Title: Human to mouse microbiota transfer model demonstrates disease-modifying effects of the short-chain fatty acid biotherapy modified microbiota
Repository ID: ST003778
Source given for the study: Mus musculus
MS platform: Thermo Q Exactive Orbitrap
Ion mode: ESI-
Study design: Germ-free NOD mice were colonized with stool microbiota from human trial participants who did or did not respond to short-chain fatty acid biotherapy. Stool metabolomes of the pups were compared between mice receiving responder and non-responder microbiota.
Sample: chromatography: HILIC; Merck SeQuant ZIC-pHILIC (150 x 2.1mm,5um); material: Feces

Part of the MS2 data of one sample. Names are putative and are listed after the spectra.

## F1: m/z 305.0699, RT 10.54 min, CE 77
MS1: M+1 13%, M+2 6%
96.960:100[HO4S-] 59.013:35[C2H3O2-] 79.957:25 225.113:19[C12H17O4- loss of SO3] 71.014:10[C3H3O2-] 80.965:7[HO3S-] 85.029:6[C4H5O2-] 87.009:6[C3H3O3-] 305.069:5[C12H17O7S- precursor] 99.045:5[C5H7O2-] 142.051:4 82.030:4 97.029:3 73.029:3 126.056:3 72.993:3 113.024:3 148.051:2
## F2: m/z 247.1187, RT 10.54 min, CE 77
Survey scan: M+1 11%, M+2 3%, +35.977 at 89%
75.008:100[C2H3O3-] 171.103:40[C9H15O3- loss of C2H4O3] 72.993:33[C2HO3-] 79.957:20 80.965:18 247.118:16[C11H19O6- precursor] 84.045:12 116.035:10 71.014:8[C3H3O2-] 96.960:8 201.113:7[C10H17O4- loss of CH2O2] 59.013:7[C2H3O2-] 85.029:6[C4H5O2-] 87.009:5[C3H3O3-] 144.958:5 97.029:5[C5H5O2-] 185.118:5[C10H17O3- loss of CH2O3] 69.034:4[C4H5O-]
## F3: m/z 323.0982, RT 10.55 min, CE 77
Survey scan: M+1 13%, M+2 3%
87.009:100[C3H3O3-] 59.013:6[C2H3O2-] 71.014:6[C3H3O2-] 101.024:6[C4H5O3-] 99.045:4[C5H7O2-] 88.012:4 85.029:3 89.025:3 113.024:2
## F4: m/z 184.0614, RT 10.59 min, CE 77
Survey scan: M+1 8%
94.030:100[C5H4NO- loss of C3H6O3] 122.025:76[C6H4NO2- loss of C2H6O2] 83.050:68[C5H7O-] 124.040:48[C6H6NO2- loss of C2H4O2] 108.045:38[C6H6NO- loss of C2H4O3] 111.045:32[C6H7O2- loss of C2H3NO2] 66.035:19[C4H4N-] 114.056:18[C5H8NO2- loss of C3H2O2] 136.040:16[C7H6NO2- loss of CH4O2] 184.061:14[C8H10NO4- precursor] 85.029:13[C4H5O2- loss of C4H5NO2] 72.993:11[C2HO3-] 93.035:10[C6H5O- loss of C2H5NO3] 59.013:10[C2H3O2-] 81.034:9[C5H5O-] 111.009:9[C5H3O3- loss of C3H7NO] 69.034:8[C4H5O-] 79.957:8
## F5: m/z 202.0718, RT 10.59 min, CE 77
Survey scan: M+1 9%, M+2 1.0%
84.045:100[C4H6NO-] 85.049:79 71.014:59[C3H3O2-] 59.013:56[C2H3O2-] 157.070:34 141.075:29 85.029:20[C4H5O2-] 60.017:17 113.024:12[C5H5O3- loss of C3H7NO2] 185.065:10 156.067:8[C7H10NO3- loss of CH2O2] 140.072:7[C7H10NO2- loss of CH2O3] 89.024:6[C3H5O3-] 72.017:6 139.060:6 72.993:5[C2HO3-] 87.056:5 112.040:5[C5H6NO2- loss of C3H6O3]
## F6: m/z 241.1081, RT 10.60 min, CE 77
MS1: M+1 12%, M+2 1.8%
59.013:100[C2H3O2-] 181.087:75[C10H13O3- loss of C2H4O2] 83.050:24[C5H7O-] 162.056:12 182.090:9 241.107:8[C12H17O5- precursor] 137.097:8[C9H13O-] 80.965:6 135.081:6[C9H11O-] 179.108:6[C11H15O2- loss of CH2O3] 88.040:5 127.051:4 109.066:4 81.034:3 60.017:3 163.077:3 119.087:3 97.066:3
## F7: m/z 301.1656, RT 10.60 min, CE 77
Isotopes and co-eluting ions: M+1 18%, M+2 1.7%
97.066:100[C6H9O-] 283.155:94[C15H23O5- loss of H2O] 141.092:80[C8H13O2-] 301.165:71[C15H25O6- precursor] 73.029:40[C3H5O2-] 127.113:37[C8H15O-] 171.102:35[C9H15O3-] 221.155:32[C14H21O2- loss of CH4O4] 153.092:28[C9H13O2-] 80.965:25 265.144:22[C15H21O4- loss of 2 H2O] 239.165:21[C14H23O3- loss of CH2O3] 209.118:20[C12H17O3- loss of C3H8O3] 95.050:19[C6H7O-] 284.158:18 79.957:17 100.040:12 114.056:12
## F8: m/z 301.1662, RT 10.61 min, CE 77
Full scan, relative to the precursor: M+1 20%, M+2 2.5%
283.155:100[C15H23O5- loss of H2O] 97.066:97[C6H9O-] 141.092:69[C8H13O2-] 301.166:67[C15H25O6- precursor] 127.113:43[C8H15O-] 73.029:37[C3H5O2-] 171.102:31[C9H15O3-] 221.155:30[C14H21O2- loss of CH4O4] 153.092:30[C9H13O2-] 80.965:25 239.165:23[C14H23O3- loss of CH2O3] 284.158:22 265.144:21[C15H21O4- loss of 2 H2O] 95.050:18[C6H7O-] 79.957:18 209.118:16[C12H17O3- loss of C3H8O3] 123.082:12[C8H11O-] 71.013:11[C3H3O2-]
## F9: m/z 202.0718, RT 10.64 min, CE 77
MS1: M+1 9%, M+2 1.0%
84.045:100[C4H6NO-] 202.072:54[C8H12NO5- precursor] 59.013:37[C2H3O2-] 156.066:22[C7H10NO3- loss of CH2O2] 140.072:19[C7H10NO2- loss of CH2O3] 71.014:9[C3H3O2-] 85.049:6 184.061:5[C8H10NO4- loss of H2O] 158.082:4[C7H12NO3- loss of CO2] 66.035:4 122.061:4 138.056:3 112.040:3 110.061:3 157.070:2 141.075:2
## F10: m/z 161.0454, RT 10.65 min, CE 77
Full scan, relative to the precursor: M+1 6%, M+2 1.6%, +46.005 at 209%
71.014:100[C3H3O2- loss of C3H6O3] 161.045:50[C6H9O5- precursor] 69.034:37[C4H5O- loss of C2H4O4] 85.029:33[C4H5O2- loss of C2H4O3] 87.009:32[C3H3O3- loss of C3H6O2] 147.033:31 59.013:28[C2H3O2-] 93.046:27 98.025:25 120.045:24 72.993:21[C2HO3- loss of C4H8O2] 97.029:21[C5H5O2- loss of CH2O2 + H2O] 73.029:21[C3H5O2- loss of C3H4O3] 113.024:19[C5H5O3- loss of CH4O2] 118.030:17 134.061:16 87.045:16[C4H7O2- loss of C2H2O3] 99.045:14[C5H7O2- loss of CH2O3]
## F11: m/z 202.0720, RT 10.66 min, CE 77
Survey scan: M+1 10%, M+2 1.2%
84.045:100[C4H6NO-] 202.072:65[C8H12NO5- precursor] 59.013:36[C2H3O2-] 156.067:25[C7H10NO3- loss of CH2O2] 140.072:20[C7H10NO2- loss of CH2O3] 71.014:6[C3H3O2-] 184.061:5[C8H10NO4- loss of H2O] 85.049:5 122.061:4 138.056:4 158.082:3 66.035:3 110.061:3 112.040:2 58.006:2
## F12: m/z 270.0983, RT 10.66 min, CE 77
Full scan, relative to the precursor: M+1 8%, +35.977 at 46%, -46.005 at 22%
61.988:100 72.993:34[C2HO3-] 123.045:20[C7H7O2-] 150.056:16[C8H8NO2-] 139.040:15[C7H7O3-] 71.013:13[C3H3O2-] 251.056:12 111.045:11[C6H7O2-] 162.056:11[C9H8NO2-] 59.013:11[C2H3O2-] 149.061:10[C9H9O2-] 80.965:10 79.957:9 151.040:9[C8H7O3-] 99.009:9[C4H3O3-] 125.024:9[C6H5O3-] 177.056:9[C10H9O3- loss of C2H7NO3] 85.029:9[C4H5O2-]
## F13: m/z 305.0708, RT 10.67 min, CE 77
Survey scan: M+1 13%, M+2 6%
96.960:100[HO4S-] 59.013:30[C2H3O2-] 79.957:21 225.113:18[C12H17O4- loss of SO3] 305.069:5[C12H17O7S- precursor] 148.051:4 226.116:3 71.014:3 80.965:2
## F14: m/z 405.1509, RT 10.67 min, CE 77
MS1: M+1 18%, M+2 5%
202.072:100[C8H12NO5-] 84.045:37[C4H6NO-] 59.013:13[C2H3O2-] 156.066:12[C7H10NO3-] 140.072:12[C7H10NO2-] 203.075:10 80.965:7 184.061:5[C8H10NO4-] 71.014:5[C3H3O2-] 158.082:4 79.957:3 154.062:2
## F15: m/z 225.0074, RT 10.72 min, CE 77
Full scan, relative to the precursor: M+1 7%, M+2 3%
80.965:100[HO3S-] 85.029:26[C4H5O2-] 79.957:22 113.024:21[C5H5O3-] 83.050:11[C5H7O-] 57.034:10[C3H5O-] 225.007:8[C6H9O7S- precursor] 194.997:7[C5H7O6S- loss of CH2O] 111.045:5[C6H7O2-] 99.045:4[C5H7O2-] 120.960:3 139.040:3 106.981:2 69.034:2
## F16: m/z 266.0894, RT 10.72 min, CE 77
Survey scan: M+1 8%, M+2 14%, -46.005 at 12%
135.031:100[C5H3N4O-] 92.025:8[C4H2N3-] 150.042:7[C5H4N5O-] 126.031:6[C4H4N3O2-] 65.998:6[C3NO-] 108.020:4[C4H2N3O-] 65.014:3 133.015:2
## F17: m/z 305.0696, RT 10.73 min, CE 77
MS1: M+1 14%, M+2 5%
96.960:100[HO4S-] 59.013:29[C2H3O2-] 79.957:23 225.113:18[C12H17O4- loss of SO3] 98.956:6 305.070:5[C12H17O7S- precursor] 148.051:3 226.116:2 71.014:2
## F18: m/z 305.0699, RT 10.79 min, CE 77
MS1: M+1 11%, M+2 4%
96.960:100[HO4S-] 59.013:29[C2H3O2-] 79.957:21 225.113:19[C12H17O4- loss of SO3] 305.070:5[C12H17O7S- precursor] 148.051:5 226.117:3
## F19: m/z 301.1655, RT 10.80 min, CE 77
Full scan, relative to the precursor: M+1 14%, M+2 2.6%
97.066:100[C6H9O-] 283.155:100[C15H23O5- loss of H2O] 141.092:80[C8H13O2-] 301.166:74[C15H25O6- precursor] 127.113:43[C8H15O-] 73.029:42[C3H5O2-] 171.102:40[C9H15O3-] 221.155:33[C14H21O2- loss of CH4O4] 153.092:30[C9H13O2-] 239.165:28[C14H23O3- loss of CH2O3] 265.144:26[C15H21O4- loss of 2 H2O] 95.050:22[C6H7O-] 284.159:20 209.118:17[C12H17O3- loss of C3H8O3] 79.957:10 80.965:10 71.050:10[C4H7O-] 197.118:9[C11H17O3-]
## F20: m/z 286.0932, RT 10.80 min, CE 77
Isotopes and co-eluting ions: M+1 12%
166.051:100[C8H8NO3-] 122.061:71[C7H8NO-] 226.072:27[C10H12NO5- loss of C2H4O2] 123.032:24[C6H5NO2-•] 94.030:23[C5H4NO-] 208.061:16[C10H10NO4- loss of C2H6O3] 108.045:15[C6H6NO-] 59.013:13[C2H3O2-] 180.103:13[C10H14NO2-] 109.017:12[C5H3NO2-•] 167.054:11 71.014:11[C3H3O2-] 87.009:9[C3H3O3-] 96.045:9[C5H6NO-] 149.072:8 92.050:8[C6H6N-] 148.040:7[C8H6NO2-] 72.993:7[C2HO3-]

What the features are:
F1 (305.0699): Likely formula C12H18O7S ([M-H]-, ion C12H17O7S-).
Candidates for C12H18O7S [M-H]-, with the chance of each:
  Sulfo jasmonate, O=C(O)CC1CCC(=O)C1CC=CCCOS(=O)(=O)O, p=0.30
  CC(C=CCC1C(=O)CCC1CC(=O)O)OS(=O)(=O)O, p=0.07
  something else, p=0.63
F2 (247.1187): The ion is C11H19O6-.
F3 (323.0982): Likely formula C12H20O10 ([M-H]-, ion C12H19O10-).
F4 (184.0614): The ion is C8H10NO4-.
F5 (202.0718): The ion is C8H12NO5-.
F6 (241.1081): The ion is C12H17O5-.
F7 (301.1656): Likely formula C15H26O6 ([M-H]-, ion C15H25O6-).
F8 (301.1662): Likely formula C15H26O6 ([M-H]-, ion C15H25O6-).
F9 (202.0718): The ion is C8H12NO5-.
F10 (161.0454): The ion is C6H9O5-.
F11 (202.0720): The ion is C8H12NO5-.
F12 (270.0983): Tentative composition C12H16NO6-.
F13 (305.0708): Likely formula C12H18O7S ([M-H]-, ion C12H17O7S-).
Candidates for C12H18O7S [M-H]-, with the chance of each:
  Sulfo jasmonate, O=C(O)CC1CCC(=O)C1CC=CCCOS(=O)(=O)O, p=0.30
  CC(C=CCC1C(=O)CCC1CC(=O)O)OS(=O)(=O)O, p=0.07
  something else, p=0.63
F14 (405.1509): The ion is C16H25N2O10-.
F15 (225.0074): Likely formula C6H10O7S ([M-H]-, ion C6H9O7S-).
F16 (266.0894): The ion is C10H12N5O4-. Likely class: Purine nucleosides.
F17 (305.0696): Likely formula C12H18O7S ([M-H]-, ion C12H17O7S-).
Candidates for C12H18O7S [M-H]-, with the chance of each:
  Sulfo jasmonate, O=C(O)CC1CCC(=O)C1CC=CCCOS(=O)(=O)O, p=0.30
  CC(C=CCC1C(=O)CCC1CC(=O)O)OS(=O)(=O)O, p=0.07
  something else, p=0.63
F18 (305.0699): Likely formula C12H18O7S ([M-H]-, ion C12H17O7S-).
Candidates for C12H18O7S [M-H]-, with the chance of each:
  Sulfo jasmonate, O=C(O)CC1CCC(=O)C1CC=CCCOS(=O)(=O)O, p=0.30
  CC(C=CCC1C(=O)CCC1CC(=O)O)OS(=O)(=O)O, p=0.07
  something else, p=0.63
F19 (301.1655): The ion is C15H25O6-.
F20 (286.0932): The ion is C12H16NO7-.
